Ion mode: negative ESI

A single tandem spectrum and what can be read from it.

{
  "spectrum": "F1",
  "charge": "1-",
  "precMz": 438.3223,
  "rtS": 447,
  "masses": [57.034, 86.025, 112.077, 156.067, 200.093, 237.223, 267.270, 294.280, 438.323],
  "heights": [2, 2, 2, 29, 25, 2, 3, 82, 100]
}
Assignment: Tentative composition C25H44NO5-. (p = 0.78).
Peak formulas, by exact mass: 156.067 C7H10NO3-; 200.093 C9H14NO4-; 294.280 C19H36NO-; 438.323 C25H44NO5- (precursor)
